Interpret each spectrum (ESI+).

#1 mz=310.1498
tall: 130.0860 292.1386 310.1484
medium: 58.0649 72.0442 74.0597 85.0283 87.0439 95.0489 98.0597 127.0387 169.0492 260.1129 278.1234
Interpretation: The ion is C12H24NO8+. Estimated probability 0.99. tR 0.9 min.
Annotated peaks: 310.1484 = C12H24NO8+ (precursor); 292.1386 = C12H22NO7+ (H2O lost); 278.1234 = C11H20NO7+ (CH4O lost); 260.1129 = C11H18NO6+ (CH6O2 lost); 169.0492 = C8H9O4+; 130.0860 = C6H12NO2+; 127.0387 = C6H7O3+; 98.0597 = C5H8NO+; 95.0489 = C6H7O+; 87.0439 = C4H7O2+; 85.0283 = C4H5O2+; 74.0597 = C3H8NO+; 72.0442 = C3H6NO+; 58.0649 = C3H8N+

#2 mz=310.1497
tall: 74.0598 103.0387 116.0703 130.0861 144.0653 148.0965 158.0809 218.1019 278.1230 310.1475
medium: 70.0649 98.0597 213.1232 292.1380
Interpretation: The ion is C12H24NO8+. Estimated probability 0.97. tR 1.1 min.
Annotated peaks: 310.1475 = C12H24NO8+ (precursor); 292.1380 = C12H22NO7+ (H2O lost); 278.1230 = C11H20NO7+ (CH4O lost); 218.1019 = C9H16NO5+ (C3H8O3 lost); 158.0809 = C7H12NO3+; 148.0965 = C6H14NO3+; 144.0653 = C6H10NO3+; 130.0861 = C6H12NO2+; 116.0703 = C5H10NO2+; 103.0387 = C4H7O3+; 98.0597 = C5H8NO+; 74.0598 = C3H8NO+; 70.0649 = C4H8N+

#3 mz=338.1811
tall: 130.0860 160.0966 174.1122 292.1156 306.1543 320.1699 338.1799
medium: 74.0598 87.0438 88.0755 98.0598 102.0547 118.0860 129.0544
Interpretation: The ion is C14H28NO8+. Estimated probability 0.99. tR 1.0 min.
Annotated peaks: 338.1799 = C14H28NO8+ (precursor); 320.1699 = C14H26NO7+ (H2O lost); 306.1543 = C13H24NO7+ (CH4O lost); 174.1122 = C8H16NO3+; 160.0966 = C7H14NO3+; 130.0860 = C6H12NO2+; 129.0544 = C6H9O3+; 118.0860 = C5H12NO2+; 102.0547 = C4H8NO2+; 98.0598 = C5H8NO+; 88.0755 = C4H10NO+; 87.0438 = C4H7O2+; 74.0598 = C3H8NO+

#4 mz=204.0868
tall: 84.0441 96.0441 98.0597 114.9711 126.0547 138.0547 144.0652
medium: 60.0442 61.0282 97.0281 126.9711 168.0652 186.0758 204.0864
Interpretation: The ion is C8H14NO5+. Class: Organooxygen compounds. Possibly formed in the source. Estimated probability 1.00. tR 0.9 min.
Annotated peaks: 204.0864 = C8H14NO5+ (precursor); 186.0758 = C8H12NO4+ (H2O lost); 168.0652 = C8H10NO3+ (2 H2O lost); 144.0652 = C6H10NO3+ (C2H4O2 lost); 138.0547 = C7H8NO2+ (CH6O3 lost); 126.0547 = C6H8NO2+ (C2H6O3 lost); 98.0597 = C5H8NO+; 97.0281 = C5H5O2+; 96.0441 = C5H6NO+; 84.0441 = C4H6NO+; 61.0282 = C2H5O2+; 60.0442 = C2H6NO+

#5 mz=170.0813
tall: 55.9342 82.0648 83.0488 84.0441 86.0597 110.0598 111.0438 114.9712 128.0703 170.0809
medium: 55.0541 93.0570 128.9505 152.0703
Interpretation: The ion is C8H12NO3+. Estimated probability 1.00. tR 0.9 min.
Annotated peaks: 170.0809 = C8H12NO3+ (precursor); 152.0703 = C8H10NO2+ (H2O lost); 128.0703 = C6H10NO2+ (C2H2O lost); 111.0438 = C6H7O2+ (C2H5NO lost); 110.0598 = C6H8NO+ (C2H4O2 lost); 93.0570 = C6H7N+•; 86.0597 = C4H8NO+ (C4H4O2 lost); 84.0441 = C4H6NO+ (C4H6O2 lost); 83.0488 = C5H7O+ (C3H5NO2 lost); 82.0648 = C5H8N+ (C3H4O3 lost); 55.0541 = C4H7+

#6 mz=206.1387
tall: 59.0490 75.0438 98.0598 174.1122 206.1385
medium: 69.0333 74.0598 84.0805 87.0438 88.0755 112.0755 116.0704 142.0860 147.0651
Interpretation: The ion is C9H20NO4+. Estimated probability 0.98. tR 1.1 min.
Annotated peaks: 206.1385 = C9H20NO4+ (precursor); 174.1122 = C8H16NO3+ (CH4O lost); 147.0651 = C6H11O4+ (C3H9N lost); 142.0860 = C7H12NO2+ (C2H8O2 lost); 116.0704 = C5H10NO2+ (C4H10O2 lost); 112.0755 = C6H10NO+ (C3H10O3 lost); 98.0598 = C5H8NO+; 88.0755 = C4H10NO+; 87.0438 = C4H7O2+; 84.0805 = C5H10N+; 75.0438 = C3H7O2+; 74.0598 = C3H8NO+; 69.0333 = C4H5O+; 59.0490 = C3H7O+

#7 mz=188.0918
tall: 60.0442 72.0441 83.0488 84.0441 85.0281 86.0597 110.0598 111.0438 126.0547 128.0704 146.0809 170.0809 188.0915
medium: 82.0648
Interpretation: The ion is C8H14NO4+. Class: Organooxygen compounds. Estimated probability 1.00. tR 0.9 min.
Annotated peaks: 188.0915 = C8H14NO4+ (precursor); 170.0809 = C8H12NO3+ (H2O lost); 146.0809 = C6H12NO3+ (C2H2O lost); 128.0704 = C6H10NO2+ (C2H4O2 lost); 126.0547 = C6H8NO2+ (C2H6O2 lost); 111.0438 = C6H7O2+ (C2H7NO2 lost); 110.0598 = C6H8NO+ (C2H6O3 lost); 86.0597 = C4H8NO+; 85.0281 = C4H5O2+; 84.0441 = C4H6NO+; 83.0488 = C5H7O+; 82.0648 = C5H8N+; 72.0441 = C3H6NO+; 60.0442 = C2H6NO+

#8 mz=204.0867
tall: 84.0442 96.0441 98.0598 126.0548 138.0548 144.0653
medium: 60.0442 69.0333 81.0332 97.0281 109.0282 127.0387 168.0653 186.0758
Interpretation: The ion is C8H14NO5+. Class: Organooxygen compounds. Possibly formed in the source. Estimated probability 1.00. tR 1.0 min.
Annotated peaks: 186.0758 = C8H12NO4+ (H2O lost); 168.0653 = C8H10NO3+ (2 H2O lost); 144.0653 = C6H10NO3+ (C2H4O2 lost); 138.0548 = C7H8NO2+ (CH6O3 lost); 127.0387 = C6H7O3+ (C2H7NO2 lost); 126.0548 = C6H8NO2+ (C2H6O3 lost); 109.0282 = C6H5O2+ (C2H9NO3 lost); 98.0598 = C5H8NO+; 97.0281 = C5H5O2+; 96.0441 = C5H6NO+; 84.0442 = C4H6NO+; 81.0332 = C5H5O+; 69.0333 = C4H5O+; 60.0442 = C2H6NO+

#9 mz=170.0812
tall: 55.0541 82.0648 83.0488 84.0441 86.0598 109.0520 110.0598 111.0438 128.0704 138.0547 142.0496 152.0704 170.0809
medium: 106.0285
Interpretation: The ion is C8H12NO3+. Estimated probability 1.00. tR 1.0 min.
Annotated peaks: 170.0809 = C8H12NO3+ (precursor); 152.0704 = C8H10NO2+ (H2O lost); 142.0496 = C6H8NO3+ (C2H4 lost); 138.0547 = C7H8NO2+ (CH4O lost); 128.0704 = C6H10NO2+ (C2H2O lost); 111.0438 = C6H7O2+ (C2H5NO lost); 110.0598 = C6H8NO+ (C2H4O2 lost); 109.0520 = C6H7NO+•; 106.0285 = C6H4NO+ (C2H8O2 lost); 86.0598 = C4H8NO+ (C4H4O2 lost); 84.0441 = C4H6NO+ (C4H6O2 lost); 83.0488 = C5H7O+ (C3H5NO2 lost); 82.0648 = C5H8N+ (C3H4O3 lost); 55.0541 = C4H7+

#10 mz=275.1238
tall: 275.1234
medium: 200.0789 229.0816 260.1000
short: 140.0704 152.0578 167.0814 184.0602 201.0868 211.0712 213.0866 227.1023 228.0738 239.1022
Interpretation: Ion C11H19N2O6+, likely [M+H]+ of C11H18N2O6; structure open. Estimated probability 0.99. tR 1.0 min.
Annotated peaks: 275.1234 = C11H19N2O6+ (precursor); 260.1000 = C10H16N2O6+•; 239.1022 = C11H15N2O4+ (2 H2O lost); 229.0816 = C9H13N2O5+ (C2H6O lost); 228.0738 = C9H12N2O5+•; 227.1023 = C10H15N2O4+ (CH4O2 lost); 213.0866 = C9H13N2O4+ (C2H6O2 lost); 211.0712 = C9H11N2O4+ (C2H8O2 lost); 201.0868 = C8H13N2O4+ (C3H6O2 lost); 200.0789 = C8H12N2O4+•; 184.0602 = C8H10NO4+ (C3H9NO2 lost); 167.0814 = C8H11N2O2+; 152.0578 = C7H8N2O2+•; 140.0704 = C7H10NO2+

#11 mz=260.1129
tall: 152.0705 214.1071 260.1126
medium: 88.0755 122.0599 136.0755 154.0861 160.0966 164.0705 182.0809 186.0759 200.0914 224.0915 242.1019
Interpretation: The ion is C11H18NO6+. Class: Carboxylic acids and derivatives. Estimated probability 1.00. tR 1.0 min.
Annotated peaks: 260.1126 = C11H18NO6+ (precursor); 242.1019 = C11H16NO5+ (H2O lost); 224.0915 = C11H14NO4+ (2 H2O lost); 214.1071 = C10H16NO4+ (CH2O2 lost); 200.0914 = C9H14NO4+ (C2H4O2 lost); 186.0759 = C8H12NO4+ (C3H6O2 lost); 182.0809 = C9H12NO3+ (C2H6O3 lost); 164.0705 = C9H10NO2+ (C2H8O4 lost); 160.0966 = C7H14NO3+; 154.0861 = C8H12NO2+; 152.0705 = C8H10NO2+; 136.0755 = C8H10NO+; 122.0599 = C7H8NO+; 88.0755 = C4H10NO+

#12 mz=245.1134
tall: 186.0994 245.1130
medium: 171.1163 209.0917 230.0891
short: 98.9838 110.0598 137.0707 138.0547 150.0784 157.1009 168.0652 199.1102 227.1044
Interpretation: Ion C10H17N2O5+, likely [M+H]+ of C10H16N2O5; structure open. Estimated probability 0.93. tR 1.0 min.
Annotated peaks: 245.1130 = C10H17N2O5+ (precursor); 230.0891 = C9H14N2O5+•; 209.0917 = C10H13N2O3+ (2 H2O lost); 168.0652 = C8H10NO3+ (C2H7NO2 lost); 138.0547 = C7H8NO2+; 137.0707 = C7H9N2O+; 110.0598 = C6H8NO+
Possible structures for C10H16N2O5 [M+H]+ (probability): palythine, COC1C(=N)CC(O)(CO)CC1=NCC(=O)O, p=0.67; something else, p=0.33

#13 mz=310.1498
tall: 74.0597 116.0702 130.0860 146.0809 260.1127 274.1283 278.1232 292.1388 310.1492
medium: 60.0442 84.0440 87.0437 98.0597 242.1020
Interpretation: The ion is C12H24NO8+. Class: Organooxygen compounds. Estimated probability 1.00. tR 1.0 min.
Annotated peaks: 310.1492 = C12H24NO8+ (precursor); 292.1388 = C12H22NO7+ (H2O lost); 278.1232 = C11H20NO7+ (CH4O lost); 274.1283 = C12H20NO6+ (2 H2O lost); 260.1127 = C11H18NO6+ (CH6O2 lost); 242.1020 = C11H16NO5+ (CH8O3 lost); 146.0809 = C6H12NO3+; 130.0860 = C6H12NO2+; 116.0702 = C5H10NO2+; 98.0597 = C5H8NO+; 87.0437 = C4H7O2+; 84.0440 = C4H6NO+; 74.0597 = C3H8NO+; 60.0442 = C2H6NO+

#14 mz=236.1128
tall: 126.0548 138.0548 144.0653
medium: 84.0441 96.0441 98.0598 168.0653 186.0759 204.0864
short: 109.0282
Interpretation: C9H17NO6, seen as [M+H]+. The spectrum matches Methyl 2-acetamido-2-deoxy-beta-D-glucopyranoside, COC1OC(CO)C(O)C(O)C1NC(C)=O (MSI level 2). (Organic oxygen compounds > Organooxygen compounds). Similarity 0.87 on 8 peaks. tR 1.0 min.
Annotated peaks: 204.0864 = C8H14NO5+ HexNAc oxonium; 186.0759 = C8H12NO4+ (CH6O2 lost); 168.0653 = C8H10NO3+ (CH8O3 lost); 144.0653 = C6H10NO3+ (C3H8O3 lost); 138.0548 = C7H8NO2+ (C2H10O4 lost); 126.0548 = C6H8NO2+; 96.0441 = C5H6NO+; 84.0441 = C4H6NO+

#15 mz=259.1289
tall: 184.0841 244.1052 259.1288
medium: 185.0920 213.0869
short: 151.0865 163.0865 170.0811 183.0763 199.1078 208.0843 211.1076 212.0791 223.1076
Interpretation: Ion C11H19N2O5+, likely [M+H]+ of C11H18N2O5; structure open. Estimated probability 1.00. tR 1.0 min.
Annotated peaks: 259.1288 = C11H19N2O5+ (precursor); 244.1052 = C10H16N2O5+•; 223.1076 = C11H15N2O3+ (2 H2O lost); 213.0869 = C9H13N2O4+ (C2H6O lost); 212.0791 = C9H12N2O4+•; 211.1076 = C10H15N2O3+ (CH4O2 lost); 199.1078 = C9H15N2O3+ (C2H4O2 lost); 185.0920 = C8H13N2O3+ (C3H6O2 lost); 184.0841 = C8H12N2O3+•; 183.0763 = C8H11N2O3+ (C3H8O2 lost); 170.0811 = C8H12NO3+ (C3H7NO2 lost); 163.0865 = C9H11N2O+ (C2H8O4 lost); 151.0865 = C8H11N2O+
Possible structures for C11H18N2O5 [M+H]+ (probability): aplysiapalythine C, CN=C1CC(O)(CO)CC(NCC(=O)O)=C1OC, p=0.29; COC1=C(NC=C(O)CO)CC(O)(CO)CC1=N (in silico), p=0.06; something else, p=0.65

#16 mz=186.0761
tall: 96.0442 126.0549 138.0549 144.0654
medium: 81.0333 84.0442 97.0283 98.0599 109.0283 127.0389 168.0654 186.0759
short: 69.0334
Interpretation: The ion is C8H12NO4+. Class: Organooxygen compounds. Possibly formed in the source. Estimated probability 1.00. tR 1.0 min.
Annotated peaks: 186.0759 = C8H12NO4+ (precursor); 168.0654 = C8H10NO3+ (H2O lost); 144.0654 = C6H10NO3+ (C2H2O lost); 138.0549 = C7H8NO2+ (CH4O2 lost); 127.0389 = C6H7O3+ (C2H5NO lost); 126.0549 = C6H8NO2+ (C2H4O2 lost); 109.0283 = C6H5O2+ (C2H7NO2 lost); 98.0599 = C5H8NO+ (C3H4O3 lost); 97.0283 = C5H5O2+ (C3H7NO2 lost); 96.0442 = C5H6NO+ (C3H6O3 lost); 84.0442 = C4H6NO+; 81.0333 = C5H5O+; 69.0334 = C4H5O+

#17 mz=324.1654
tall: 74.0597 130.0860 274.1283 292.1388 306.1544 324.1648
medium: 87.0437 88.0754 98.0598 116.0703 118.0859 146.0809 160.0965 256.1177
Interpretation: The ion is C13H26NO8+. Class: Organooxygen compounds. Estimated probability 1.00. tR 1.0 min.
Annotated peaks: 324.1648 = C13H26NO8+ (precursor); 306.1544 = C13H24NO7+ (H2O lost); 292.1388 = C12H22NO7+ (CH4O lost); 274.1283 = C12H20NO6+ (CH6O2 lost); 256.1177 = C12H18NO5+ (CH8O3 lost); 160.0965 = C7H14NO3+; 146.0809 = C6H12NO3+; 130.0860 = C6H12NO2+; 118.0859 = C5H12NO2+; 116.0703 = C5H10NO2+; 98.0598 = C5H8NO+; 88.0754 = C4H10NO+; 87.0437 = C4H7O2+; 74.0597 = C3H8NO+

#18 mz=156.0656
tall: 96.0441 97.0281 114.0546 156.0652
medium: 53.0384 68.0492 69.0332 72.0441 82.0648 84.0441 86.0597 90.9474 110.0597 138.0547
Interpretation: The ion is C7H10NO3+. Estimated probability 0.99. tR 0.9 min.
Annotated peaks: 156.0652 = C7H10NO3+ (precursor); 138.0547 = C7H8NO2+ (H2O lost); 114.0546 = C5H8NO2+ (C2H2O lost); 110.0597 = C6H8NO+ (CH2O2 lost); 97.0281 = C5H5O2+ (C2H5NO lost); 96.0441 = C5H6NO+ (C2H4O2 lost); 86.0597 = C4H8NO+ (C3H2O2 lost); 84.0441 = C4H6NO+ (C3H4O2 lost); 82.0648 = C5H8N+ (C2H2O3 lost); 72.0441 = C3H6NO+ (C4H4O2 lost); 69.0332 = C4H5O+ (C3H5NO2 lost); 68.0492 = C4H6N+ (C3H4O3 lost); 53.0384 = C4H5+

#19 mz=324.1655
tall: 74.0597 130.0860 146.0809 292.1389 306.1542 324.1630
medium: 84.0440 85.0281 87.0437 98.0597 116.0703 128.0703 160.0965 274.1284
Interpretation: The ion is C13H26NO8+. Class: Organooxygen compounds. Estimated probability 0.99. tR 1.1 min.
Annotated peaks: 324.1630 = C13H26NO8+ (precursor); 306.1542 = C13H24NO7+ (H2O lost); 292.1389 = C12H22NO7+ (CH4O lost); 274.1284 = C12H20NO6+ (CH6O2 lost); 160.0965 = C7H14NO3+; 146.0809 = C6H12NO3+; 130.0860 = C6H12NO2+; 128.0703 = C6H10NO2+; 116.0703 = C5H10NO2+; 98.0597 = C5H8NO+; 87.0437 = C4H7O2+; 85.0281 = C4H5O2+; 84.0440 = C4H6NO+; 74.0597 = C3H8NO+

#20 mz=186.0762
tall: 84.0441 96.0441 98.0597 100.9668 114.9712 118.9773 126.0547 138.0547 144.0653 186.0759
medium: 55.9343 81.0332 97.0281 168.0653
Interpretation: The ion is C8H12NO4+. Possibly formed in the source. Estimated probability 1.00. tR 0.9 min.
Annotated peaks: 186.0759 = C8H12NO4+ (precursor); 168.0653 = C8H10NO3+ (H2O lost); 144.0653 = C6H10NO3+ (C2H2O lost); 138.0547 = C7H8NO2+ (CH4O2 lost); 126.0547 = C6H8NO2+ (C2H4O2 lost); 98.0597 = C5H8NO+ (C3H4O3 lost); 97.0281 = C5H5O2+ (C3H7NO2 lost); 96.0441 = C5H6NO+ (C3H6O3 lost); 84.0441 = C4H6NO+; 81.0332 = C5H5O+

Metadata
Mass spectrometer: Orbitrap Fusion Lumos
Material: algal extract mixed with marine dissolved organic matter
Method: positive mode, MS2, Orbitrap Fusion Lumos
Project: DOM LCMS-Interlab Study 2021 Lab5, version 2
